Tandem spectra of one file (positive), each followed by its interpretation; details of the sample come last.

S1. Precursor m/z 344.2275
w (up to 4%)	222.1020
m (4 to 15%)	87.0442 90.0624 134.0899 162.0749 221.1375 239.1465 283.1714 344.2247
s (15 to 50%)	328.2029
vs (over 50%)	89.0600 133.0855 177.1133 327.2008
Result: Fragment formulas: 327.2008 C14H31O8+, 133.0855 C6H13O3+, 89.0600 C4H9O2+, 87.0442 C4H7O2+. The ion is C14H34NO8+. Observed at 0.7 min.

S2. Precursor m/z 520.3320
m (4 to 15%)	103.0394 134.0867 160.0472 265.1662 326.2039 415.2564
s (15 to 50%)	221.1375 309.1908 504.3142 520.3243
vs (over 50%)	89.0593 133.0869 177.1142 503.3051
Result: Peaks explained: 503.3051 C22H47O12+, 221.1375 C10H21O5+, 103.0394 C4H7O3+, 89.0593 C4H9O2+. The ion is C22H50NO12+. Likely class: Organooxygen compounds. Observed at 0.8 min.

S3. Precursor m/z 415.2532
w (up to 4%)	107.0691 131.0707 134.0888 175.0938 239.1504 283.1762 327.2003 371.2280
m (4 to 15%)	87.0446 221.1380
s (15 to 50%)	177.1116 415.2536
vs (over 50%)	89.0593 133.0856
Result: Fragments: 133.0856 C6H13O3+, 89.0593 C4H9O2+. The ion is C18H39O10+. May be an in-source fragment. Observed at 2.0 min.

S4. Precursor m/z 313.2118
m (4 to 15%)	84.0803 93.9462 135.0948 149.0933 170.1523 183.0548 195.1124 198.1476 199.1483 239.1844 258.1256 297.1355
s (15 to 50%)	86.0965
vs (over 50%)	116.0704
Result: Peaks explained: 198.1476 C11H20NO2+, 116.0704 C5H10NO2+, 86.0965 C5H12N+, 84.0803 C5H10N+. Ion C16H29N2O4+, likely [M+H]+ of C16H28N2O4; structure open. Likely class: Carboxylic acids and derivatives. Observed at 2.8 min.
Structure candidates for C16H28N2O4 [M+H]+, most likely first: CCC(C)C(=O)NC(C(=O)N1CCCC1C(=O)O)C(C)CC (in silico), p=8% | CCC(C)C(=O)NC(CC(C)C)C(=O)N1CCCC1C(=O)O (in silico), p=5% | not listed, p=87%

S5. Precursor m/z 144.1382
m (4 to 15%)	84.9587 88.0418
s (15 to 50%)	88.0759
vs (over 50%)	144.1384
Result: Ion C8H18NO+, likely [M+H]+ of C8H17NO; structure open. Observed at 2.9 min.

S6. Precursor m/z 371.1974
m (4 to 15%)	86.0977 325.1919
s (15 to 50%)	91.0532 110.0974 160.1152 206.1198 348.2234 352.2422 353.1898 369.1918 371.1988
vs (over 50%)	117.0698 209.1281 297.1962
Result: Fragments: 325.1919 C20H25N2O2+, 297.1962 C19H25N2O+, 209.1281 C11H17N2O2+, 117.0698 C9H9+, 91.0532 C7H7+. The ion is C21H27N2O4+. Observed at 3.0 min.

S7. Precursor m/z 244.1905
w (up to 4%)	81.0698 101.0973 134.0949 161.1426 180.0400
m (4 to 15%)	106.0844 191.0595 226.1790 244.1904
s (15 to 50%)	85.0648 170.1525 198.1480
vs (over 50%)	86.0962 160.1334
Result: Main product ions: 198.1480 C11H20NO2+, 170.1525 C10H20NO+, 160.1334 C8H18NO2+, 86.0962 C5H12N+. Ion C13H26NO3+, likely [M+H]+ of C13H25NO3; structure open. Likely class: Carboxylic acids and derivatives. Observed at 3.2 min.
Structure candidates for C13H25NO3 [M+H]+, most likely first: ethyl (2S)-4-methyl-2-(pentanoylamino)pentanoate, CCCCC(=O)NC(CC(C)C)C(=O)OCC, p=10% | ethyl 4-methyl-2-(3-methylbutanoylamino)pentanoate, CCOC(=O)C(CC(C)C)NC(=O)CC(C)C, p=5% | not listed, p=85%

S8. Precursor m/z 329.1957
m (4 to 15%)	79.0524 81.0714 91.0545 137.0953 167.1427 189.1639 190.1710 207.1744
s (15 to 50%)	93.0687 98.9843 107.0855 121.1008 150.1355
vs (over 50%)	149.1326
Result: Ion C17H29O6+, likely [M+H]+ of C17H28O6; structure open. Observed at 3.5 min.

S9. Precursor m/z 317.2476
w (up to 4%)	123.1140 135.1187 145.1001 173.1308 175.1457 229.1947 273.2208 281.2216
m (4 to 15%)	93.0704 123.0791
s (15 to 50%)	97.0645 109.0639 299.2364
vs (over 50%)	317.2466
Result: Fragment formulas: 299.2364 C21H31O+, 109.0639 C7H9O+, 97.0645 C6H9O+. Ion C21H33O2+, likely [M+H]+ of C21H32O2; structure open. Likely class: Steroids and steroid derivatives. Observed at 3.8 min.
Structure candidates for C21H32O2 [M+H]+, most likely first: 20-hydroxypregn-4-en-3-one, CC(O)C1CCC2C3CCC4=CC(=O)CCC4(C)C3CCC12C, p=40% | Calusterone, CC1CC2=CC(=O)CCC2(C)C2CCC3(C)C(CCC3(C)O)C12, p=20% | Ethyltestosterone, CCC1(O)CCC2C3CCC4=CC(=O)CCC4(C)C3CCC21C, p=5% | CC1CC2=CC(=O)CCC2(C)C2CCC3(C)C(O)CCC3C12C, p=5% | 17beta-Hydroxy-6alpha,17-dimethylandrost-4-en-3-one, CC1CC2C(CCC3(C)C2CCC3(C)O)C2(C)CCC(=O)C=C12, p=4% | not listed, p=26%

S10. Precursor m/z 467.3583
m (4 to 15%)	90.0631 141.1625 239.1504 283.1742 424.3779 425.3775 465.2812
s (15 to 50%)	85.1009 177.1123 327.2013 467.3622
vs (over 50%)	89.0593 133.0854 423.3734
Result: Main product ions: 177.1123 C8H17O4+, 133.0854 C6H13O3+, 89.0593 C4H9O2+. Ion C24H51O8+, likely [M+H]+ of C24H50O8; structure open. Likely class: Organooxygen compounds. Observed at 4.1 min.
Structure candidates for C24H50O8 [M+H]+, most likely first: CCCCCCCCCCOCCOCCOCCOCCOCCOCCOCCO, p=16% | not listed, p=84%

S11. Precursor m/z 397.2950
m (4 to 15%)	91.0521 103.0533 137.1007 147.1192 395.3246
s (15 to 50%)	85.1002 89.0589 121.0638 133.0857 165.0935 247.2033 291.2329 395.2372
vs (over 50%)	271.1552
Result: Main product ions: 271.1552 C14H23O5+, 121.0638 C8H9O+. The ion is C23H41O5+. Observed at 4.9 min.

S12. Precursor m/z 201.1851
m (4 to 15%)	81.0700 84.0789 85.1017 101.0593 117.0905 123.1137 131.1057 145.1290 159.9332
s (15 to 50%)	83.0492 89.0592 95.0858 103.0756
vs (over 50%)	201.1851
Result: Fragment formulas: 131.1057 C7H15O2+, 103.0756 C5H11O2+, 95.0858 C7H11+, 85.1017 C6H13+, 83.0492 C5H7O+, 81.0700 C6H9+. Formula C12H24O2 ([M+H]+), rings plus double bonds: 1. No structure assigned. Observed at 5.0 min.

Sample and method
Organism or sample type: Homo sapiens
Mass spectrometer: maXis
Preparation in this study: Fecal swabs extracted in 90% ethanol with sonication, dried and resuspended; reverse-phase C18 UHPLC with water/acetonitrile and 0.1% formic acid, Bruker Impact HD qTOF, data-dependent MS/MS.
Extract: 90% ethanol
Material: feces (swab extract)
Study: AMG 500 09202016
